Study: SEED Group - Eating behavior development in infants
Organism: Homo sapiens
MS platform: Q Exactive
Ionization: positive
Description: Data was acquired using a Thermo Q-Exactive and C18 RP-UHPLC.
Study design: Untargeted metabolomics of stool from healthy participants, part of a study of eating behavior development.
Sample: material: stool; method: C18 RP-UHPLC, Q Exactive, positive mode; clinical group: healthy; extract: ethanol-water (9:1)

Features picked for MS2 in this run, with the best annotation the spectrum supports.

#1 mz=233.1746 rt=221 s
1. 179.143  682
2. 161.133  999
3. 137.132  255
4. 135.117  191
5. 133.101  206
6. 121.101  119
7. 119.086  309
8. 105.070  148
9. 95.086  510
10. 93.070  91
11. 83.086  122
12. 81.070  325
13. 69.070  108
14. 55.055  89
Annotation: C12H25O4+; most likely C12H24O4 as [M+H]+. No structure assigned. Confidence 0.99.
Ranked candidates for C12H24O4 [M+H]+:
  4% 11,12-dihydroxydodecanoic acid, O=C(O)CCCCCCCCCC(O)CO
  3% O=C(O)CCCCC(O)CCCCCCO (in silico)
  3% O=C(O)CCCCCC(O)CCCCCO (in silico)
  90% none of these

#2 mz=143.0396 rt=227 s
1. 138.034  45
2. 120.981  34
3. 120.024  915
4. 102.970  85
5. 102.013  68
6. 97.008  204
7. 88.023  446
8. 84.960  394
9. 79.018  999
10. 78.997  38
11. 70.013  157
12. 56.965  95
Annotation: Not annotated.

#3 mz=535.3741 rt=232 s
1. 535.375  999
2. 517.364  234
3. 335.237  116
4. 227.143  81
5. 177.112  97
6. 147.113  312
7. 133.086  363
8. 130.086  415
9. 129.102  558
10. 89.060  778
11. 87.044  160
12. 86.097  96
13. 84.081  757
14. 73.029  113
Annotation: C30H51N2O6+; most likely C30H50N2O6 as [M+H]+. No structure assigned. Likely class: Steroids and steroid derivatives. Confidence 0.87.
Ranked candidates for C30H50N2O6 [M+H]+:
  12% CC(CCC(=O)NC(CCCCN)C(=O)O)C1CCC2C3C(=O)CC4CC(O)CCC4(C)C3CC(O)C12C (in silico)
  88% none of these

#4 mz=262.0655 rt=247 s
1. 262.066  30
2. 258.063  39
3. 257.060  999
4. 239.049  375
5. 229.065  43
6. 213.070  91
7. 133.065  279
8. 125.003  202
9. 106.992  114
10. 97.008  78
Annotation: No confident match or formula.

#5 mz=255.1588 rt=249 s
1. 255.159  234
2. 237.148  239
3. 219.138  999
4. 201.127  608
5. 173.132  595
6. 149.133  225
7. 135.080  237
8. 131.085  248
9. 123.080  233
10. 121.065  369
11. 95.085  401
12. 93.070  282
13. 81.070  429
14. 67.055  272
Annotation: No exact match. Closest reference: FA 18:2;O3 ([M+H-H2O]+ 311.2217), shifted by -56.0626 (-C4H8). Ion formula C14H23O4+. Treat the relationship as a lead only.

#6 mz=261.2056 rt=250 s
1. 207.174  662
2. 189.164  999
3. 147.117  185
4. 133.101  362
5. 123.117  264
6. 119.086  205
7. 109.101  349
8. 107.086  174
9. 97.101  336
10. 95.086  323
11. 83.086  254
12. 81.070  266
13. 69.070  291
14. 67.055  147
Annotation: C14H29O4+; most likely C14H28O4 as [M+H]+. No structure assigned. Confidence 0.99.

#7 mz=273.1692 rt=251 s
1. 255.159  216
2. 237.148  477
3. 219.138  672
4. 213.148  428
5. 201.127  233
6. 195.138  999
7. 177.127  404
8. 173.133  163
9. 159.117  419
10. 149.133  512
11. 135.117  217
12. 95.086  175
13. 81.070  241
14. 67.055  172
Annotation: C14H25O5+; most likely C14H24O5 as [M+H]+. No structure assigned. Confidence 0.88.
Ranked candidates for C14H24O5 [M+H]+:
  34% 8-[5-(carboxymethyl)oxolan-2-yl]octanoic acid, O=C(O)CCCCCCCC1CCC(CC(=O)O)O1
  66% none of these

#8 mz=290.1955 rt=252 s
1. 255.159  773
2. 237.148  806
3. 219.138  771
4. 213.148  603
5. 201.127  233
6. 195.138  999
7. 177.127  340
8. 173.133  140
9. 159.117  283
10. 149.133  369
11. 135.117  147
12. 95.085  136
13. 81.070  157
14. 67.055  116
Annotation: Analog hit: FA 13:1;O3 | [M+NH4]+ | delta +12.0000 | +C. That gives C14H24O5 ([M+NH4]+). The link is tentative.

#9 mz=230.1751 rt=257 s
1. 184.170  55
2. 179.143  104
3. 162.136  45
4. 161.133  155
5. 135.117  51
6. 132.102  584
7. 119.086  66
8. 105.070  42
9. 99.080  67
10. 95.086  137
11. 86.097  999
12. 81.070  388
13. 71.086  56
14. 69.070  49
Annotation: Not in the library, but it fragments like Leu-C9:0 (CCCCCCCCC(=O)NC(CC(C)C)C(=O)O) offset by -42.0470 = -C3H6. Likely C12H23NO3, observed as [M+H]+. Likely change: C3H6 fewer (shorter chain). The link is tentative.

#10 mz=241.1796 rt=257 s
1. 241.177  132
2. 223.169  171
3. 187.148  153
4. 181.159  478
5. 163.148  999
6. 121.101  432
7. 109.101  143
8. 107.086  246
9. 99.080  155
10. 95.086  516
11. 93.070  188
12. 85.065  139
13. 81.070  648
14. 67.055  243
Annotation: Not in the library, but it fragments like FA 12:1;O offset by +26.0157 = +C2H2. Ion C14H25O3+, neutral C14H24O3. Treat the relationship as a lead only.

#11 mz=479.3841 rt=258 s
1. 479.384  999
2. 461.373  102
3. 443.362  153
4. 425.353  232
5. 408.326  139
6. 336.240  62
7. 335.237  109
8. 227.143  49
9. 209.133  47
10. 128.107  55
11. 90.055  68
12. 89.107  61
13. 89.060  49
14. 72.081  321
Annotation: Level 3: C28H50N2O4 | [M+H]+ | Putrescine-CA or isomer | CC(CCC(=O)NCCCCN)C1CCC2C3C(O)CC4CC(O)CCC4(C)C3CC(O)C12C

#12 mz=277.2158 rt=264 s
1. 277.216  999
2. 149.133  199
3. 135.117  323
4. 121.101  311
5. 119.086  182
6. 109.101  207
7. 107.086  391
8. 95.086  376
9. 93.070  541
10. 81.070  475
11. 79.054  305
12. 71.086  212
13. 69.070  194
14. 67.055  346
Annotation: FA 18:4, C18H28O2, [M+H]+ (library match). Compound class: fatty acid.

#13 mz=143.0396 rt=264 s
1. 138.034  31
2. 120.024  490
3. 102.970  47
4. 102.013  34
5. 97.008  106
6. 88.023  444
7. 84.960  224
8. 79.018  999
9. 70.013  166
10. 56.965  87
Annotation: No annotation.

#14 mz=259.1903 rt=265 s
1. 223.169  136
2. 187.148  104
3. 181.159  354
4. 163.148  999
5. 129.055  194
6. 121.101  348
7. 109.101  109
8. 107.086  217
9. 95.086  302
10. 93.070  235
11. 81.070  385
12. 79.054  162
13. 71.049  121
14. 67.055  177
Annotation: C14H27O4+; most likely C14H26O4 as [M+H]+. No structure assigned. Confidence 0.89.
Ranked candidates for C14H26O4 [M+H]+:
  17% CCCCCCCCCC(=O)CC(O)CC(=O)O (in silico)
  83% none of these

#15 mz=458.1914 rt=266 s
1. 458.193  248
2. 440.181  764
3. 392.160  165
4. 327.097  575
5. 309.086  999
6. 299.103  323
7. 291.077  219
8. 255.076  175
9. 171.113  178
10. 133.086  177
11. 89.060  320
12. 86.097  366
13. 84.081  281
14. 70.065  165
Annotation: C23H28N3O7+; most likely C23H27N3O7 as [M+H]+. No structure assigned. Confidence 0.94.

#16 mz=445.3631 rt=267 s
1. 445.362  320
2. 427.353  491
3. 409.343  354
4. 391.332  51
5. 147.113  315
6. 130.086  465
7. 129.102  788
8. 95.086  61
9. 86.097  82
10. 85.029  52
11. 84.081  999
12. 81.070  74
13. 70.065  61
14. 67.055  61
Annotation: C24H49N2O5+; most likely C24H48N2O5 as [M+H]+. No structure assigned. Confidence 0.95.
Ranked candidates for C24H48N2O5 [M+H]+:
  10% CCCCCCCCC(O)C(O)CCCCCCCC(=O)NC(CCCCN)C(=O)O (in silico)
  5% CCCCCCCCCCCCCCC(O)C(O)CC(=O)NC(CCCCN)C(=O)O (in silico)
  4% CC(O)CCCCCCCCCCCCCC(O)CC(=O)NC(CCCCN)C(=O)O (in silico)
  81% none of these

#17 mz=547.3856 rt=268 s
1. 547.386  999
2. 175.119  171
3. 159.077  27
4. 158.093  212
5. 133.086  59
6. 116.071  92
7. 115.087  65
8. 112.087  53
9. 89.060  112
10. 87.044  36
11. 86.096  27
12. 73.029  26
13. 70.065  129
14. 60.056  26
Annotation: Level 3: related to the [M+H]+ ion of a known compound, CC(CCC(=O)NC(CCCN=C(N)N)C(=O)O)C1CCC2C3CCC4CC(O)CCC4(C)C3CCC12C, with +O -H2 (+13.9793 Da). Likely C30H50N4O5, observed as [M+H]+. The formula is firmer than the structure.

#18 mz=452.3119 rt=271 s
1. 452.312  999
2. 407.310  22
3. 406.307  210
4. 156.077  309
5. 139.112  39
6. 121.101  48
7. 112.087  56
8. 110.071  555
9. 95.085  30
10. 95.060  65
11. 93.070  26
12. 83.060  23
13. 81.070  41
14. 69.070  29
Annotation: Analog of FA 18:2 amide of histidine; mass difference +34.0055, +H2O2. That gives C24H41N3O5 ([M+H]+). Most simply two hydroxyls across a double bond, position undetermined. The scaffold is a hypothesis.

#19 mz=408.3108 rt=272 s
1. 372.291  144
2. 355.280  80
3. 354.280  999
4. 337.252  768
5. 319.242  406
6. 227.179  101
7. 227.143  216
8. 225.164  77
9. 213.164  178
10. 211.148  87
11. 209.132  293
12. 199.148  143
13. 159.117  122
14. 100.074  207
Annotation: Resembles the [M+H]+ spectrum of glycocholic acid (CC(CCC(O)=NCC(=O)O)C1CCC2C3C(O)CC4CC(O)CCC4(C)C3CC(O)C12C, m/z 466.3163); the precursor differs by -C2H2O2. So [M+H]+ of C24H41NO4. The formula is firmer than the structure.

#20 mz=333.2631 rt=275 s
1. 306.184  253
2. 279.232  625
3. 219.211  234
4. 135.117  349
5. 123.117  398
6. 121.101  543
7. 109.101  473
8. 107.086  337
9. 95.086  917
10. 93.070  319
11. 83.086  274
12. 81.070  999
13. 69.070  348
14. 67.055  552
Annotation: C18H37O5+; most likely C18H36O5 as [M+H]+. No structure assigned. Likely class: Fatty Acyls. Confidence 0.95.
Ranked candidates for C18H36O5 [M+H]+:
  5% CCCCCC(O)C(O)CC(O)CCCCCCCCC(=O)O (in silico)
  4% 9,10,13-trihydroxystearic acid, CCCCCC(O)CCC(O)C(O)CCCCCCCC(=O)O
  3% 9,12,13-trihydroxyoctadecanoic acid, CCCCCC(O)C(O)CCC(O)CCCCCCCC(=O)O (in silico)
  88% none of these

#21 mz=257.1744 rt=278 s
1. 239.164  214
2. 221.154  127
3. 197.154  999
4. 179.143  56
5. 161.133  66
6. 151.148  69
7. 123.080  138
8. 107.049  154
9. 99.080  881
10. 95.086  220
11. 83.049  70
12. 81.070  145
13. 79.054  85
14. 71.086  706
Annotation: Composition C14H25O4+; not identified further. Confidence 0.99.

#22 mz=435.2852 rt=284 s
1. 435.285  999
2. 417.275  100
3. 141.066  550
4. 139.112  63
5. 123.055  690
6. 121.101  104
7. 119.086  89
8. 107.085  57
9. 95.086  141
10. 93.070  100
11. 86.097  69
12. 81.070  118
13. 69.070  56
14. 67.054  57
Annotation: Ion formula probably C24H39N2O5+. Confidence 0.70.

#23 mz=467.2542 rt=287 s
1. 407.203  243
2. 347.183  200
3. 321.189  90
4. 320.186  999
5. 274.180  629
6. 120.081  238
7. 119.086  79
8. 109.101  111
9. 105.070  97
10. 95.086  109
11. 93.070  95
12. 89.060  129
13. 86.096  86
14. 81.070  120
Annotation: Composition C27H35N2O5+; not identified further. Confidence 0.95.

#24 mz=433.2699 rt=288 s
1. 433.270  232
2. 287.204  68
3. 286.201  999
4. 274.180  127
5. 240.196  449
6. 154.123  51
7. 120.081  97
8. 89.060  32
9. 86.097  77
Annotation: Composition C24H37N2O5+; not identified further. Likely class: Carboxylic acids and derivatives. Confidence 0.91.

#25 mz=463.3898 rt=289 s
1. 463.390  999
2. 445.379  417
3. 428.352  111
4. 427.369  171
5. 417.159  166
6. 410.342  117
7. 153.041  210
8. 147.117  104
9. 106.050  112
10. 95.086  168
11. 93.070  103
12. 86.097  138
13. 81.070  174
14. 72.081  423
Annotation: C28H51N2O3+; most likely C28H50N2O3 as [M+H]+. No structure assigned. Likely class: Steroids and steroid derivatives. Confidence 0.93.
Ranked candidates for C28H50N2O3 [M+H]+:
  18% CC(CCC(=O)NCCCCN)C1CCC2C3CC(O)C4CC(O)CCC4(C)C3CCC12C (in silico)
  6% CCC1C(O)C2C3CCC(C(C)CCC(=O)NCCN)C3(C)CCC2C2(C)CCC(O)CC12
  76% none of these

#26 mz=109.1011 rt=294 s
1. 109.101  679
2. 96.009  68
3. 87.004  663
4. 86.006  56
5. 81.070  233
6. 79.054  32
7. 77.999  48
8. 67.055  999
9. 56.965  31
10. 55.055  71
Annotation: Composition C8H13+; not identified further. Confidence 1.00.

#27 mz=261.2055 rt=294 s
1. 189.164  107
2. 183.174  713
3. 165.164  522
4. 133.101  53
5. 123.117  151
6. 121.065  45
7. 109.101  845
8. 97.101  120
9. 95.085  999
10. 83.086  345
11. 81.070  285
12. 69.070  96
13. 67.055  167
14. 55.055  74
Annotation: Ion formula probably C14H29O4+. This ion alone may not settle the call. Confidence 0.81.

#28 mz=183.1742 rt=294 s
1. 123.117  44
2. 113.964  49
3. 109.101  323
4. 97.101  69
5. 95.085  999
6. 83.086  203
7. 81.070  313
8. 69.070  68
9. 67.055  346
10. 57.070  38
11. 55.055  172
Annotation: Composition C12H23O+; not identified further. Confidence 1.00. Co-elutes with 27, which gives this ion as a fragment: possibly formed in the source.

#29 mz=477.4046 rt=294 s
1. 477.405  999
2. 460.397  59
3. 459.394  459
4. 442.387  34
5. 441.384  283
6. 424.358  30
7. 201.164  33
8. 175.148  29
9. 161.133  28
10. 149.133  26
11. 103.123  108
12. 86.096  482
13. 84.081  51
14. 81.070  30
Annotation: C29H53N2O3+; most likely C29H52N2O3 as [M+H]+. No structure assigned. Likely class: Steroids and steroid derivatives. Confidence 0.95.
Ranked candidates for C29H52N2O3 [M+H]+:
  19% CC(CCC(=O)NCCCCCN)C1CCC2C3CC(O)C4CC(O)CCC4(C)C3CCC12C (in silico)
  81% none of these

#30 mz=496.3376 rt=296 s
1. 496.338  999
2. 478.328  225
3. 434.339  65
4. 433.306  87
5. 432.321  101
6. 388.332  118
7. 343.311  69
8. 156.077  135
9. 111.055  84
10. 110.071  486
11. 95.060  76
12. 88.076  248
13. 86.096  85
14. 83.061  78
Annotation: Ion formula probably C26H46N3O6+. Confidence 0.87.

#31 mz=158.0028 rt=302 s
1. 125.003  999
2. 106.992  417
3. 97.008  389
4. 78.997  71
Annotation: No annotation.

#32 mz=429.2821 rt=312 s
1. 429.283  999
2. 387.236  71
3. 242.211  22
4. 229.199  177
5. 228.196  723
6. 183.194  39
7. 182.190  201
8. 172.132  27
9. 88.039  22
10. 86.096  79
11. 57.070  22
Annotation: No confident match or formula.

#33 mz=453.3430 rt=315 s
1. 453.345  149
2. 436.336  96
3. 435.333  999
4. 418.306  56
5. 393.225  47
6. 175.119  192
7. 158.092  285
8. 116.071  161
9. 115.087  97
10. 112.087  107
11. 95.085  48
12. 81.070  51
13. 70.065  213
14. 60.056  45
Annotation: C24H45N4O4+; most likely C24H44N4O4 as [M+H]+. No structure assigned. Likely class: Carboxylic acids and derivatives. Confidence 0.95.
